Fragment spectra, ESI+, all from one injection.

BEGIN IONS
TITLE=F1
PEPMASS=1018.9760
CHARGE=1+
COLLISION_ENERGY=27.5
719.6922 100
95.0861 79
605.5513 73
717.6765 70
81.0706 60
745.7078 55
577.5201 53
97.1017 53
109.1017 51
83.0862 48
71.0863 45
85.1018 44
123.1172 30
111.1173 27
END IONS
triacylglycerol; TG 62:1; C65H124O6; [M+NH4]+. Elutes at 27.0 min.
Annotated peaks: 71.0863 C5H11+; 81.0706 C6H9+; 83.0862 C6H11+; 85.1018 C6H13+; 95.0861 C7H11+; 97.1017 C7H13+; 109.1017 C8H13+; 111.1173 C8H15+; 577.5201 C37H69O4+; 605.5513 C39H73O4+; 719.6922 C47H91O4+

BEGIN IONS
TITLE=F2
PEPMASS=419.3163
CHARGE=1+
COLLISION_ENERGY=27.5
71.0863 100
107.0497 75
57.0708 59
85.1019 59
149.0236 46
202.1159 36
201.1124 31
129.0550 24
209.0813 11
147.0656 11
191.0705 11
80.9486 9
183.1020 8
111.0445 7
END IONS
C26H43O4+; most likely C26H42O4 as [M+H]+. No structure assigned. (p = 0.96). Elutes at 27.1 min.
Annotated peaks: 57.0708 C4H9+; 71.0863 C5H11+; 85.1019 C6H13+; 107.0497 C7H7O+; 111.0445 C6H7O2+; 129.0550 C6H9O3+; 147.0656 C6H11O4+; 149.0236 C8H5O3+; 183.1020 C10H15O3+; 191.0705 C11H11O3+; 201.1124 C10H17O4+; 209.0813 C11H13O4+
Chance of each structure for C26H42O4 [M+H]+: Diisononyl phthalate, CC(C)CCCCCCOC(=O)c1ccccc1C(=O)OCCCCCCC(C)C, p=0.21; Bis(3,5,5-trimethylhexyl) phthalate, CC(CCOC(=O)c1ccccc1C(=O)OCCC(C)CC(C)(C)C)CC(C)(C)C, p=0.07; Dinonyl phthalate, CCCCCCCCCOC(=O)c1ccccc1C(=O)OCCCCCCCCC, p=0.05; bis(4,6-dimethylheptyl) benzene-1,2-dicarboxylate, CC(C)CC(C)CCCOC(=O)c1ccccc1C(=O)OCCCC(C)CC(C)C, p=0.03; not listed, p=0.64

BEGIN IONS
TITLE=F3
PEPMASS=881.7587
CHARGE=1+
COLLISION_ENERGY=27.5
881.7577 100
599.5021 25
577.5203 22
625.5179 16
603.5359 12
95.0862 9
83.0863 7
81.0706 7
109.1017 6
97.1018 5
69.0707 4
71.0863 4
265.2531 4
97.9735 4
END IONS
C55H102NaO6+; most likely C55H102O6 as [M+Na]+. No structure assigned. (p = 0.90). Elutes at 27.9 min.
Annotated peaks: 69.0707 C5H9+; 71.0863 C5H11+; 81.0706 C6H9+; 83.0863 C6H11+; 95.0862 C7H11+; 97.1018 C7H13+; 109.1017 C8H13+; 265.2531 C18H33O+; 599.5021 C37H68NaO4+; 625.5179 C39H70NaO4+; 881.7577 precursor

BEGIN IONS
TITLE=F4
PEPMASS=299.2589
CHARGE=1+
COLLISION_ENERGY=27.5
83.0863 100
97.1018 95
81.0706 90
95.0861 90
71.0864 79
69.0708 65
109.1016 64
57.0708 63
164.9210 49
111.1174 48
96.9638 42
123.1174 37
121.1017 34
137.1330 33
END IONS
Composition C18H35O3+; not identified further. (p = 1.00). Elutes at 33.0 min.
Annotated peaks: 57.0708 C4H9+; 69.0708 C5H9+; 71.0864 C5H11+; 81.0706 C6H9+; 83.0863 C6H11+; 95.0861 C7H11+; 97.1018 C7H13+; 109.1016 C8H13+; 111.1174 C8H15+

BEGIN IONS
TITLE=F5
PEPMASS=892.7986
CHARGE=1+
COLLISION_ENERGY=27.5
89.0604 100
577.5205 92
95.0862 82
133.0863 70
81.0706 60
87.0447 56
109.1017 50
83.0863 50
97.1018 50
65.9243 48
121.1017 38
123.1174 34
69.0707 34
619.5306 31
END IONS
Tentative composition C55H106NO7+. Elutes at 33.0 min.
Annotated peaks: 69.0707 C5H9+; 81.0706 C6H9+; 83.0863 C6H11+; 87.0447 C4H7O2+; 95.0862 C7H11+; 97.1018 C7H13+; 109.1017 C8H13+; 577.5205 C37H69O4+; 619.5306 C39H71O5+

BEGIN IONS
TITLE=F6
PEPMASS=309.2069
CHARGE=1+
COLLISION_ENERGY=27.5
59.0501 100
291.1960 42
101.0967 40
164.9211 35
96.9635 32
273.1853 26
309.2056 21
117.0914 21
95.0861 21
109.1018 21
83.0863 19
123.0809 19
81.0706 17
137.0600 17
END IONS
Composition C18H29O4+; not identified further. (p = 0.95). Elutes at 33.2 min.
Annotated peaks: 59.0501 C3H7O+; 81.0706 C6H9+; 83.0863 C6H11+; 95.0861 C7H11+; 101.0967 C6H13O+; 109.1018 C8H13+; 117.0914 C6H13O2+; 123.0809 C8H11O+; 137.0600 C8H9O2+; 291.1960 C18H27O3+; 309.2056 precursor

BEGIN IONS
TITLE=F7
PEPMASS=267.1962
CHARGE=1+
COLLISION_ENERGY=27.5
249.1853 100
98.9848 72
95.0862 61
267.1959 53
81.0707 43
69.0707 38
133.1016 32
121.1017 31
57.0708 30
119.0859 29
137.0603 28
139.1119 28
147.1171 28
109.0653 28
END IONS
Composition C16H27O3+; not identified further. (p = 0.96). Elutes at 33.7 min.
Annotated peaks: 57.0708 C4H9+; 69.0707 C5H9+; 81.0707 C6H9+; 95.0862 C7H11+; 109.0653 C7H9O+; 119.0859 C9H11+; 133.1016 C10H13+; 137.0603 C8H9O2+; 139.1119 C9H15O+; 147.1171 C11H15+; 249.1853 C16H25O2+; 267.1959 precursor

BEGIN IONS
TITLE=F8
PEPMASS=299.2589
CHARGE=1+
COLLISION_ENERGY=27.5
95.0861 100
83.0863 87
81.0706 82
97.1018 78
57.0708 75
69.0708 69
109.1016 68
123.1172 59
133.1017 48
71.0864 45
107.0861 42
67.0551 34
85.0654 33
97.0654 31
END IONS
Composition C18H35O3+; not identified further. (p = 1.00). Elutes at 34.0 min.
Annotated peaks: 57.0708 C4H9+; 67.0551 C5H7+; 69.0708 C5H9+; 71.0864 C5H11+; 81.0706 C6H9+; 83.0863 C6H11+; 85.0654 C5H9O+; 95.0861 C7H11+; 97.0654 C6H9O+; 97.1018 C7H13+; 107.0861 C8H11+; 109.1016 C8H13+; 133.1017 C10H13+

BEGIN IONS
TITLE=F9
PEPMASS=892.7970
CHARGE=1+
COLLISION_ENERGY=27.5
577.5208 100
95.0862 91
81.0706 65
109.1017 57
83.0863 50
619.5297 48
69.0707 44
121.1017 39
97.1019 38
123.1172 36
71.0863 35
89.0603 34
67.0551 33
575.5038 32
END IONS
Tentative composition C55H106NO7+. Elutes at 34.4 min.
Annotated peaks: 67.0551 C5H7+; 69.0707 C5H9+; 71.0863 C5H11+; 81.0706 C6H9+; 83.0863 C6H11+; 95.0862 C7H11+; 97.1019 C7H13+; 109.1017 C8H13+; 577.5208 C37H69O4+

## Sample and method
Species: Homo sapiens
Acquired on: Thermo Q Exactive Orbitrap
Study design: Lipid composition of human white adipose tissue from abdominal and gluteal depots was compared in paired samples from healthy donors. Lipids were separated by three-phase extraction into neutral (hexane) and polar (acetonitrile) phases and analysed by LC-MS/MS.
Extract: hexane phase (neutral lipids)
Material: adipose tissue
Clinical group: healthy
This injection: sample source: Gluteal WAT; extraction phase: HEX
Project: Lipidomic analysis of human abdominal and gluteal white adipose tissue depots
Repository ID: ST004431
